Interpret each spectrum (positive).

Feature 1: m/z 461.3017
393.2391 44 C21H33N2O5+ (loss of C5H8)
375.2281 16 C21H31N2O4+ (loss of C5H10O)
338.1798 14
337.1763 77 C17H25N2O5+ (loss of C9H16)
275.1478 15
274.1442 76 C16H20NO3+ (loss of C10H21NO2)
208.0971 14 C11H14NO3+
193.1224 18 C12H17O2+
130.0865 40 C6H12NO2+
95.0857 14 C7H11+
85.0287 15 C4H5O2+
84.0810 100 C5H10N+
81.0702 18 C6H9+
69.0703 33 C5H9+
ID: The ion is C26H41N2O5+. Observed at 233 s.

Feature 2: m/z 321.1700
303.1598 59 C18H23O4+ (loss of H2O)
285.1489 41 C18H21O3+ (loss of 2 H2O)
275.1647 25 C17H23O3+ (loss of CH2O2)
205.0864 66 C12H13O3+ (loss of C6H12O2)
199.1694 36
167.0706 100 C9H11O3+ (loss of C9H14O2)
165.0549 63 C9H9O3+ (loss of C9H16O2)
121.1014 23 C9H13+
111.0806 22 C7H11O+
109.1012 30 C8H13+
107.0857 26 C8H11+
95.0857 29 C7H11+
95.0493 22 C6H7O+
81.0702 26 C6H9+
ID: The ion is C18H25O5+. Observed at 246 s.

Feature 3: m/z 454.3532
231.1132 24
189.1280 18 C13H17O+
149.0964 35 C10H13O+
133.1013 18 C10H13+
126.0222 100
123.0442 17 C7H7O2+
121.1014 31 C9H13+
109.1015 22 C8H13+
107.0857 21 C8H11+
105.0701 17 C8H9+
95.0857 17 C7H11+
93.0701 27 C7H9+
85.0287 43 C4H5O2+
81.0702 33 C6H9+
ID: acylcarnitine; CAR 19:2;O; C26H47NO5; [M+H]+. Observed at 246 s.

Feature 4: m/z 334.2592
282.2149 15
281.2115 81 C17H29O3+ (loss of 2 H2O + NH3)
250.1887 18
249.1853 100 C16H25O2+ (loss of CH11NO3)
231.1746 14 C16H23O+ (loss of CH13NO4)
213.1640 13
153.0912 7 C9H13O2+ (loss of C8H23NO3)
151.1121 10 C10H15O+ (loss of C7H21NO4)
137.0964 8 C9H13O+ (loss of C8H23NO4)
135.1171 10 C10H15+ (loss of C7H21NO5)
133.1014 9 C10H13+
121.1014 28 C9H13+
107.0857 9 C8H11+
81.0702 9 C6H9+
ID: Ion C17H36NO5+, likely [M+NH4]+ of C17H32O5; structure open. Likely class: Fatty Acyls. Observed at 262 s.

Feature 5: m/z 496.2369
203.1435 12 C14H19O+
190.1312 12
189.1277 56 C13H17O+
175.1125 13
167.0707 27 C9H11O3+
150.0998 15
149.0964 100 C10H13O+
126.0222 11
121.1014 9 C9H13+
109.1014 14 C8H13+
107.0857 10 C8H11+
104.1073 11 C5H14NO+
95.0857 13 C7H11+
81.0702 12 C6H9+
ID: Level 4: C23H31F2N5O5 | [M+H]+. Observed at 234 s.

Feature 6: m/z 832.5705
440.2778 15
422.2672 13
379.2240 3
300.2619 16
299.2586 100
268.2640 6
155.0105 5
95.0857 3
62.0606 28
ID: Unassigned. Observed at 286 s.

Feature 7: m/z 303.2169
267.1960 12 C16H27O3+ (loss of 2 H2O)
250.1886 21
249.1852 100 C16H25O2+ (loss of 3 H2O)
231.1748 11 C16H23O+ (loss of H8O4)
180.1021 35
149.0964 11 C10H13O+ (loss of C6H18O4)
137.0963 9 C9H13O+ (loss of C7H18O4)
135.1169 11 C10H15+ (loss of C6H16O5)
133.1013 13 C10H13+ (loss of C6H18O5)
121.1014 31 C9H13+ (loss of C7H18O5)
107.0857 14 C8H11+ (loss of C8H20O5)
95.0857 15 C7H11+
93.0701 14 C7H9+
81.0702 14 C6H9+
ID: Ion C16H31O5+, likely [M+H]+ of C16H30O5; structure open. Likely class: Fatty Acyls. Observed at 226 s.

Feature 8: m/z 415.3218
415.3217 9 precursor
271.1544 10
191.1068 23 C12H15O2+
165.0913 12 C10H13O2+
152.0789 12
151.0756 100 C9H11O2+
133.1013 8 C10H13+
121.0649 10 C8H9O+
119.0858 17 C9H11+
109.1014 26 C8H13+
95.0857 11 C7H11+
89.0599 9
81.0701 10 C6H9+
71.0860 10 C5H11+
ID: The ion is C27H43O3+. Observed at 343 s.

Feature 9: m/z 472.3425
472.3430 30 precursor
165.0912 16 C10H13O2+
133.1014 20 C10H13+
121.1013 18 C9H13+
119.0857 17 C9H11+
107.0857 18 C8H11+
95.0857 28 C7H11+
93.0700 33 C7H9+
91.0543 20 C7H7+
85.0286 100 C4H5O2+
81.0701 33 C6H9+
79.0545 22 C6H7+
67.0547 25 C5H7+
60.0813 36 C3H10N+
ID: The ion is C29H46NO4+. Likely class: Fatty Acyls. Observed at 309 s.

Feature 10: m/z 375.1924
278.1152 22 C15H18O5+•
274.0533 14
263.0918 18 C14H15O5+ (loss of C6H12N2)
229.0517 9
228.0481 66
217.1058 13
216.1023 100 C13H14NO2+ (loss of C7H13NO3)
182.1178 31 C10H16NO2+ (loss of C10H11NO3)
121.1014 10 C9H13+
114.0552 14 C5H8NO2+
107.0857 11 C8H11+
95.0857 15 C7H11+
93.0700 9 C7H9+
81.0702 15 C6H9+
ID: Ion C20H27N2O5+, likely [M+H]+ of C20H26N2O5; structure open. Likely class: Carboxylic acids and derivatives. Observed at 220 s.

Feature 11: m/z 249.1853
249.1853 97 precursor
137.0965 18 C9H13O+ (loss of C7H12O)
135.1171 38 C10H15+ (loss of C6H10O2)
133.1011 27 C10H13+ (loss of C6H12O2)
121.1014 100 C9H13+ (loss of C7H12O2)
109.1013 17 C8H13+ (loss of C8H12O2)
107.0857 54 C8H11+ (loss of C8H14O2)
95.0857 34 C7H11+ (loss of C9H14O2)
93.0701 55 C7H9+ (loss of C9H16O2)
91.0544 17 C7H7+ (loss of C9H18O2)
83.0857 15 C6H11+ (loss of C10H14O2)
81.0702 33 C6H9+ (loss of C10H16O2)
79.0545 40 C6H7+ (loss of C10H18O2)
67.0547 26 C5H7+ (loss of C11H18O2)
ID: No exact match. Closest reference: FA 18:3;O ([M+H-H2O]+ 277.2162), shifted by -28.0313 (-C2H4). Ion formula C16H25O2+. The scaffold is a hypothesis. Co-elutes with scan 7, which gives this ion as a fragment: possibly formed in the source. Observed at 227 s.

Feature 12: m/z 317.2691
281.2479 32 C18H33O2+ (loss of 2 H2O)
263.2374 59 C18H31O+ (loss of 3 H2O)
245.2268 44
135.1171 30 C10H15+ (loss of C8H22O4)
121.1014 40 C9H13+ (loss of C9H24O4)
111.1171 49 C8H15+
109.1014 39 C8H13+
107.0857 29 C8H11+
97.1014 100 C7H13+
95.0857 65 C7H11+
83.0858 91 C6H11+
81.0702 58 C6H9+
69.0703 80 C5H9+
57.0704 28 C4H9+
ID: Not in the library, but it fragments like 16-hydroxypalmitic acid (O=C(O)CCCCCCCCCCCCCCCO) offset by +44.0262 = +C2H4O. Ion C18H37O4+, neutral C18H36O4. The link is tentative. Observed at 258 s.

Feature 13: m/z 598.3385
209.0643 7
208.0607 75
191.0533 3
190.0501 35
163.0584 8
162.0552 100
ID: Unassigned. Observed at 265 s.

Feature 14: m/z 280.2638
280.2640 100 precursor
225.1023 8
121.1014 11 C9H13+ (loss of C9H21NO)
119.0857 10 C9H11+ (loss of C9H23NO)
109.1014 17 C8H13+ (loss of C10H21NO)
107.0857 8 C8H11+ (loss of C10H23NO)
95.0857 22 C7H11+ (loss of C11H23NO)
93.0700 9 C7H9+ (loss of C11H25NO)
91.0545 8 C7H7+ (loss of C11H27NO)
89.0599 12
83.0858 8 C6H11+ (loss of C12H23NO)
81.0702 29 C6H9+ (loss of C12H25NO)
69.0703 16 C5H9+
67.0547 16 C5H7+
ID: The ion is C18H34NO+. Observed at 272 s.

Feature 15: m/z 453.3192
453.3192 100 precursor
361.2719 5 C21H38NaO3+ (loss of C3H8O3)
115.0368 66 C3H8NaO3+
ID: Ion C24H46NaO6+, likely [M+Na]+ of C24H46O6; structure open. Observed at 325 s.

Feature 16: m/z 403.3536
403.3536 100 precursor
385.3427 27 C22H45N2O3+ (loss of H2O)
369.2437 23
368.3169 22 C22H42NO3+ (loss of H2O + NH3)
367.3318 21 C22H43N2O2+ (loss of 2 H2O)
351.2325 23
135.1172 19 C10H15+
121.1014 26 C9H13+
119.0859 17 C9H11+
109.1013 19 C8H13+
107.0856 22 C8H11+
95.0857 32 C7H11+
81.0701 27 C6H9+
72.0812 71 C4H10N+
ID: The ion is C22H47N2O4+. Observed at 224 s.

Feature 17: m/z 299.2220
250.1888 17
249.1853 100 C16H25O2+ (loss of CH6O2)
231.1748 20 C16H23O+ (loss of CH8O3)
213.1639 21 C16H21+ (loss of CH10O4)
151.1122 20 C10H15O+ (loss of C7H16O3)
137.0963 26 C9H13O+ (loss of C8H18O3)
135.1171 28 C10H15+ (loss of C7H16O4)
133.1014 31 C10H13+ (loss of C7H18O4)
121.1014 65 C9H13+ (loss of C8H18O4)
107.0857 31 C8H11+ (loss of C9H20O4)
95.0856 24 C7H11+
93.0701 36 C7H9+
83.0858 22 C6H11+
81.0702 21 C6H9+
ID: The ion is C17H31O4+. Observed at 261 s.

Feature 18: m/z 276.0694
276.0694 81 precursor
245.0467 3
244.0432 24 C13H10NO2S+ (loss of CH4O)
217.0515 4
216.0482 31 C12H10NOS+ (loss of C2H4O2)
204.0482 7 C11H10NOS+ (loss of C3H4O2)
203.0355 11
202.0324 100 C11H8NOS+ (loss of C3H6O2)
172.0766 7 C11H10NO+ (loss of C3H4O2S)
171.0682 15 C11H9NO+•
169.0526 5
158.0604 5 C10H8NO+ (loss of C4H6O2S)
ID: The ion is C14H14NO3S+. Observed at 291 s.

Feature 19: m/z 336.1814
319.1545 24 C18H23O5+ (loss of NH3)
278.1477 18
277.1440 100 C16H21O4+ (loss of C2H5NO)
259.1332 48 C16H19O3+ (loss of C2H7NO2)
219.1019 22 C13H15O3+ (loss of C5H11NO2)
205.0863 18 C12H13O3+ (loss of C6H13NO2)
177.0547 10 C10H9O3+ (loss of C8H17NO2)
161.0963 11 C11H13O+ (loss of C7H13NO4)
135.0807 11 C9H11O+
133.1013 10 C10H13+
109.1013 16 C8H13+
109.0651 13 C7H9O+
95.0857 13 C7H11+
81.0702 15 C6H9+
ID: Ion C18H26NO5+, likely [M+NH4]+ of C18H22O5; structure open. Observed at 245 s.

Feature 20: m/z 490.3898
189.1277 52 C13H17O+
149.0965 100 C10H13O+
145.1015 21 C11H13+
143.1070 63 C8H15O2+
125.0965 26 C8H13O+
121.1014 26 C9H13+
109.1014 38 C8H13+
107.0857 31 C8H11+
95.0857 62 C7H11+
93.0700 22 C7H9+
85.0287 89 C4H5O2+
81.0702 61 C6H9+
67.0547 33 C5H7+
60.0814 23
ID: The ion is C30H52NO4+. Observed at 289 s.

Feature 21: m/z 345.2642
277.2167 47 C18H29O2+ (loss of CH8O3)
259.2058 26 C18H27O+ (loss of CH10O4)
139.1120 29 C9H15O+
135.1170 83 C10H15+
133.1014 28 C10H13+
121.1014 100 C9H13+
109.1014 34 C8H13+
107.0857 45 C8H11+
95.0857 67 C7H11+
93.0701 56 C7H9+
81.0702 80 C6H9+
79.0545 25 C6H7+
69.0703 25 C5H9+
67.0547 53 C5H7+
ID: Ion C19H37O5+, likely [M+H]+ of C19H36O5; structure open. Likely class: Fatty Acyls. Observed at 244 s.

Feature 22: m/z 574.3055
495.3521 12
494.3477 36 C28H48NO6+ (loss of SO3)
334.2464 6
333.2425 22 C21H33O3+
163.0756 3
144.1020 5 C7H14NO2+
137.0599 4
124.0476 4
123.0442 51 C7H7O2+
95.0857 3
91.8917 4
89.0599 3
85.0286 100 C4H5O2+
60.0813 22 C3H10N+
ID: Ion C28H48NO9S+, likely [M+H]+ of C28H47NO9S; structure open. Observed at 259 s.
Chance of each structure for C28H47NO9S [M+H]+: C[N+](C)(C)CC(CC(=O)[O-])OC(=O)CCCCCCCCCCCCCCc1cc(O)cc(OS(=O)(=O)O)c1 (in silico) (22%); not listed (78%)

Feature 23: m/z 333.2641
280.2357 22
279.2323 100 C18H31O2+ (loss of 3 H2O)
261.2217 33 C18H29O+ (loss of H8O4)
149.0600 25
147.1171 14 C11H15+ (loss of C7H22O5)
135.1170 20 C10H15+ (loss of C8H22O5)
123.1170 26 C9H15+
121.1014 23 C9H13+
109.1014 49 C8H13+
95.0857 77 C7H11+
93.0701 16 C7H9+
81.0702 70 C6H9+
69.0703 16 C5H9+
67.0547 36 C5H7+
ID: Ion C18H37O5+, likely [M+H]+ of C18H36O5; structure open. Likely class: Fatty Acyls. Observed at 220 s.
Chance of each structure for C18H36O5 [M+H]+: CCCCCC(O)C(O)CC(O)CCCCCCCCC(=O)O (in silico) (5%); 9,10,13-trihydroxystearic acid, CCCCCC(O)CCC(O)C(O)CCCCCCCC(=O)O (4%); 9,12,13-trihydroxyoctadecanoic acid, CCCCCC(O)C(O)CCC(O)CCCCCCCC(=O)O (in silico) (3%); not listed (88%)

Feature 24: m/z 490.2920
473.3017 6
262.1442 13 C15H20NO3+
255.1706 5 C13H23N2O3+
235.1527 5
234.1493 35 C14H20NO2+
229.1552 8 C11H21N2O3+
130.0865 7 C6H12NO2+
128.0708 4
116.0708 32 C5H10NO2+
87.1000 5
86.0967 100 C5H12N+
84.0810 17 C5H10N+
70.0656 4 C4H8N+
69.0703 6 C5H9+
ID: Ion C26H40N3O6+, likely [M+H]+ of C26H39N3O6; structure open. Observed at 231 s.

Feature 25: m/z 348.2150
348.2151 100 precursor
295.2272 6 C18H31O3+ (loss of NNaO)
277.2166 12 C18H29O2+ (loss of H2NNaO2)
149.1329 8 C11H17+ (loss of C7H14NNaO4)
135.1170 8 C10H15+
133.1014 7 C10H13+
121.1013 8 C9H13+
109.1014 10 C8H13+
107.0857 6 C8H11+
95.0858 12 C7H11+
93.0700 8 C7H9+
81.0701 14 C6H9+
67.0547 8 C5H7+
57.0704 8 C4H9+
ID: The ion is C18H31NNaO4+. Likely class: Carboxylic acids and derivatives. This ion alone may not settle the call. Observed at 230 s.

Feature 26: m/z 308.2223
308.2225 27 precursor
262.2171 16 C17H28NO+ (loss of CH2O2)
177.1276 22 C12H17O+ (loss of C6H13NO2)
149.1328 24 C11H17+ (loss of C7H13NO3)
135.1171 35 C10H15+ (loss of C8H15NO3)
133.1014 23 C10H13+ (loss of C8H17NO3)
132.1022 84 C6H14NO2+ (loss of C12H16O)
121.1014 16 C9H13+ (loss of C9H17NO3)
107.0857 18 C8H11+
95.0857 17 C7H11+
95.0493 22 C6H7O+
93.0700 68 C7H9+
86.0966 100 C5H12N+
81.0702 24 C6H9+
ID: The ion is C18H30NO3+. Observed at 229 s.
Chance of each structure for C18H31NO4 [M+H-H2O]+: N-[[3-Hydroxy-2-(2-pentenyl)cyclopentyl]acetyl]isoleucine, CCC=CCC1C(O)CCC1CC(=O)NC(C(=O)O)C(C)CC (20%); not listed (80%)

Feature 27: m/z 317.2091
317.2093 100 precursor
245.2268 5
150.0633 15
149.0598 18 C9H9O2+ (loss of C9H21NaO)
145.1017 4 C11H13+ (loss of C7H17NaO3)
123.1170 4 C9H15+ (loss of C9H15NaO3)
113.0600 7 C6H9O2+
97.1012 3 C7H13+
97.0649 3 C6H9O+
95.0857 6 C7H11+
91.8909 7
81.0700 5 C6H9+
71.0496 4 C4H7O+
69.0702 4 C5H9+
ID: The ion is C18H30NaO3+. This ion alone may not settle the call. Observed at 327 s.

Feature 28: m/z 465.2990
465.2978 43 precursor
312.3271 5
294.3159 7
191.1069 9 C12H15O2+
169.0260 6 C9H6NaO2+
165.0911 4 C10H13O2+
152.0789 8
151.0757 100 C9H11O2+
150.0998 4
149.0964 33 C10H13O+
95.0857 9 C7H11+
91.8910 6
81.0702 6 C6H9+
70.0655 6
ID: Ion C28H42NaO4+, likely [M+Na]+ of C28H42O4; structure open. Observed at 338 s.

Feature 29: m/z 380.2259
380.2260 17 precursor
271.1696 16 C18H23O2+ (loss of C3H11NOS)
242.1576 11 C13H24NOS+ (loss of C8H10O2)
231.1611 11
230.1577 78 C12H24NOS+ (loss of C9H10O2)
191.1069 44 C12H15O2+ (loss of C9H19NOS)
177.0913 10 C11H13O2+
152.0789 9
151.0756 100 C9H11O2+
139.1120 12 C9H15O+
111.1170 12 C8H15+
92.0530 23 C3H10NS+
75.0266 95 C3H7S+
69.0703 10 C5H9+
ID: Ion C21H34NO3S+, likely [M+H]+ of C21H33NO3S; structure open. Likely class: Benzopyrans. Observed at 272 s.
Chance of each structure for C21H33NO3S [M+H]+: CSCCNC(=O)C(C)CCCC1(C)CCc2cc(O)c(C)c(C)c2O1 (in silico) (21%); not listed (79%)

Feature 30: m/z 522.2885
203.1433 4
189.1277 16 C13H17O+
184.0735 8
166.0947 10
165.0913 100 C10H13O2+
149.0964 16 C10H13O+
137.0964 5 C9H13O+
135.1170 4 C10H15+
133.1015 4 C10H13+
126.0222 14 C2H8NO3S+
119.0857 4 C9H11+
104.1072 6 C5H14NO+
95.0857 5 C7H11+
81.0703 6 C6H9+
ID: The ion is C28H44NO6S+. Observed at 283 s.

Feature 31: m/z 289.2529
235.2060 27 C16H27O+ (loss of C4H6)
217.1955 32 C16H25+ (loss of C4H8O)
147.1171 23 C11H15+ (loss of C9H18O)
135.1171 31 C10H15+ (loss of C10H18O)
133.1014 21 C10H13+ (loss of C10H20O)
121.1014 39 C9H13+ (loss of C11H20O)
109.1014 25 C8H13+ (loss of C12H20O)
107.0857 23 C8H11+ (loss of C12H22O)
97.1013 36 C7H13+ (loss of C13H20O)
95.0857 40 C7H11+ (loss of C13H22O)
93.0701 100 C7H9+ (loss of C13H24O)
83.0858 38 C6H11+
81.0702 42 C6H9+
69.0703 38 C5H9+
ID: The ion is C20H33O+. Observed at 229 s.

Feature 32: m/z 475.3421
205.1226 22 C13H17O2+
189.1277 31 C13H17O+
166.0946 10
165.0913 100 C10H13O2+
151.0756 9 C9H11O2+
149.0964 21 C10H13O+
135.1170 15 C10H15+
133.1015 9 C10H13+
123.1169 9 C9H15+
109.1014 18 C8H13+
107.0856 11 C8H11+
95.0857 14 C7H11+
93.0701 9 C7H9+
81.0702 16 C6H9+
ID: Ion formula probably C29H47O5+. Observed at 327 s.

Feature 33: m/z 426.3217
373.2743 50 C24H37O3+ (loss of 2 H2O + NH3)
356.2672 25
355.2637 100 C24H35O2+ (loss of H9NO3)
337.2527 16 C24H33O+ (loss of H11NO4)
277.2165 17 C18H29O2+ (loss of C6H15NO3)
161.1327 16 C12H17+
159.1170 23 C12H15+
133.1014 17 C10H13+
121.1013 20 C9H13+
116.0708 18
109.1014 16 C8H13+
95.0856 20 C7H11+
86.0966 27
81.0701 26 C6H9+
ID: The ion is C24H44NO5+. Likely class: Steroids and steroid derivatives. Observed at 227 s.

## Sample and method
Organism or sample type: Mus musculus
Acquired on: Q Exactive
Sample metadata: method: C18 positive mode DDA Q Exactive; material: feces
Project: Maternal Infant Mouse Antibiotics
